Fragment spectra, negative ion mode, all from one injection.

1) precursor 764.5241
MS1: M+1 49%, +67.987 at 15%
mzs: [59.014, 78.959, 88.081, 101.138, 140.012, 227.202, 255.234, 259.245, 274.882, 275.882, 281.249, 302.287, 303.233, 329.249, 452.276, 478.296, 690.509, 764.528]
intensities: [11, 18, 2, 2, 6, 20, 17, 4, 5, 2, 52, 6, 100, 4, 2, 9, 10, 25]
annotation: ["C2H3O2-", "O3P-", null, null, "C2H7NO4P-", "C14H27O2-", "C16H31O2-", null, null, null, "C18H33O2-", "C21H36N-", "C20H31O2-", "C22H33O2-", null, "C23H45NO7P-", null, "precursor"]
Call: Lipid: PE 18:1_20:4 (C43H76NO8P, [M-H]-). Eluted at 997 s. CE 40.

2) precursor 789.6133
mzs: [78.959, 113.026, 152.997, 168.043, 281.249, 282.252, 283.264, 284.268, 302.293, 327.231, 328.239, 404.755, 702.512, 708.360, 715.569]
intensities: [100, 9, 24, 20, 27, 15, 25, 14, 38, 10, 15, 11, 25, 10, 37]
annotation: ["O3P-", null, "C3H6O5P-", "C4H11NO4P-", "C18H33O2-", null, "C18H35O2-", null, null, "C15H36O5P-", null, null, null, null, "C41H80O7P- (loss of C2H6N2O)"]
Call: C43H86N2O8P-; most likely C41H83N2O6P as [M+CH3COO]-. No structure assigned. Likely class: Sphingolipids. Confidence 0.92. Eluted at 980 s. CE 40.

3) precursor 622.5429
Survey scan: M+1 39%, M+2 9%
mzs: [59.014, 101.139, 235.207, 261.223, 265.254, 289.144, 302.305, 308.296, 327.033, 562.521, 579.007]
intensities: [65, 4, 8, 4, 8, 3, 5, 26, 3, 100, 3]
annotation: ["C2H3O2-", null, "C16H27O-", null, "C18H33O-", null, null, "C20H38NO-", null, "C36H68NO3- (loss of C2H4O2)", null]
Call: Ion formula C38H72NO5-; adduct and structure open. Confidence 1.00. Eluted at 988 s. CE 40.

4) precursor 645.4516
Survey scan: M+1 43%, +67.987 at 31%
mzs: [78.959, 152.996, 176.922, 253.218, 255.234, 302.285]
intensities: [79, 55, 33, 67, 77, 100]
annotation: ["O3P-", "C3H6O5P-", null, "C16H29O2-", "C16H31O2-", null]
Call: Head-group and chain ions give phosphatidic acid: PA 16:0_16:1, C35H67O8P, [M-H]-. Eluted at 998 s. CE 40.

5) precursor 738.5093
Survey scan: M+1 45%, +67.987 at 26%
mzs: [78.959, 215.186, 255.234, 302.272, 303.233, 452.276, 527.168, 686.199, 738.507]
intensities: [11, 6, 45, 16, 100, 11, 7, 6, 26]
annotation: ["O3P-", null, "C16H31O2-", "C17H36NO3-", "C20H31O2-", null, null, null, "precursor"]
Call: C41H73NO8P-; most likely C41H74NO8P as [M-H]-. No structure assigned. Confidence 0.97. Eluted at 989 s. CE 40.

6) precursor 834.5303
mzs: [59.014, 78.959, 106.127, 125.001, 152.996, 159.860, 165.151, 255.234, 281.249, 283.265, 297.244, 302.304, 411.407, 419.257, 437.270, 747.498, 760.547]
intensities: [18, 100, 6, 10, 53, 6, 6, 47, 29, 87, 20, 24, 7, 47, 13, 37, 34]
annotation: ["C2H3O2-", "O3P-", null, "C2H6O4P-", "C3H6O5P-", null, null, "C16H31O2-", "C18H33O2-", "C18H35O2-", "C18H33O3-", null, null, "C21H40O6P-", null, "C43H72O8P- (loss of C3H5NO2)", null]
Call: C46H77NO10P-; most likely C46H78NO10P as [M-H]-. No structure assigned. Confidence 1.00. Eluted at 997 s. CE 40.

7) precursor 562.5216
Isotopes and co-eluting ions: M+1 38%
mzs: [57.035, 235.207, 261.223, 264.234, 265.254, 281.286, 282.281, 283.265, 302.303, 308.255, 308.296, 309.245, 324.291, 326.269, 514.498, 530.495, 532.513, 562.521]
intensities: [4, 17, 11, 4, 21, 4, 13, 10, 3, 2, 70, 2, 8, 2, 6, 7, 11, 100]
annotation: ["C3H5O-", "C16H27O-", "C18H29O-", "C17H30NO-", "C18H33O-", "C19H37O-", "C18H36NO-", "C18H35O2-", null, null, "C20H38NO-", null, "C20H38NO2-", null, null, "C35H64NO2- (loss of CH4O)", "C35H66NO2- (loss of CH2O)", "precursor"]
Call: Ion formula C36H68NO3-; adduct and structure open. Confidence 1.00. Eluted at 981 s. CE 40.

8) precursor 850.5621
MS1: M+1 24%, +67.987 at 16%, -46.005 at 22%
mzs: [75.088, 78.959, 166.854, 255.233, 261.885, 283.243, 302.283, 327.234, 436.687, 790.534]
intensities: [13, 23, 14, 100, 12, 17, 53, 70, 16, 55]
annotation: [null, "O3P-", null, "C16H31O2-", null, null, null, "C22H31O2-", null, null]
Call: Ion formula C47H81NO10P-; adduct and structure open. Confidence 0.99. Eluted at 989 s. CE 40.

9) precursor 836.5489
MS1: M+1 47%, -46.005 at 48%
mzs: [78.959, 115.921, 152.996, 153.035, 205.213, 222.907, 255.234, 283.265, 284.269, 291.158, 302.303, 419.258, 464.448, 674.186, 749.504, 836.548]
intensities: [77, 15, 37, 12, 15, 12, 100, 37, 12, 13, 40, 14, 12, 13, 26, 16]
annotation: ["O3P-", null, "C3H6O5P-", null, null, null, "C16H31O2-", "C18H35O2-", null, null, null, "C21H40O6P-", "C30H58NO2-", null, null, "precursor"]
Call: Ion formula C46H79NO10P-; adduct and structure open. Confidence 0.92. Eluted at 990 s. CE 40.

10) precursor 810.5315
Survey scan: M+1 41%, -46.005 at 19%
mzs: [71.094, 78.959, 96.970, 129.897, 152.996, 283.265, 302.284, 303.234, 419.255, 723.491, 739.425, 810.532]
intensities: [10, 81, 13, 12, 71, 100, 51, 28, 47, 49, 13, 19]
annotation: [null, "O3P-", "H2O4P-", null, "C3H6O5P-", "C18H35O2-", null, "C20H31O2-", null, null, null, "precursor"]
Call: Ion formula C44H77NO10P-; adduct and structure open. Likely class: Glycerophospholipids. Confidence 0.99. Eluted at 981 s. CE 40.

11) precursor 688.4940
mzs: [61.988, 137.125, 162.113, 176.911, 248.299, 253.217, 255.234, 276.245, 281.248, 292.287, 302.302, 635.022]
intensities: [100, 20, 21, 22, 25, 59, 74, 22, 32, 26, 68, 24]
annotation: [null, null, "C7H16NO3-", null, null, "C16H29O2-", "C16H31O2-", null, null, null, null, null]
Call: Ion formula C37H71NO8P-; adduct and structure open. Confidence 1.00. Eluted at 978 s. CE 40.

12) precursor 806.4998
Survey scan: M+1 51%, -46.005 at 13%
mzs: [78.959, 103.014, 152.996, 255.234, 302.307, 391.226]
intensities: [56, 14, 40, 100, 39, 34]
annotation: ["O3P-", null, "C3H6O5P-", "C16H31O2-", "C18H40NO2-", "C19H36O6P-"]
Call: Ion formula C44H73NO10P-; adduct and structure open. Confidence 0.99. Eluted at 988 s. CE 40.

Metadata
Instrument: Thermo Q Exactive HF hybrid Orbitrap
Sample metadata: run type: pooled QC; chromatography: Reversed phase; Thermo Hypersil GOLD aQ (100 x 2.1mm,1.9um); material: Brain cortex
Title: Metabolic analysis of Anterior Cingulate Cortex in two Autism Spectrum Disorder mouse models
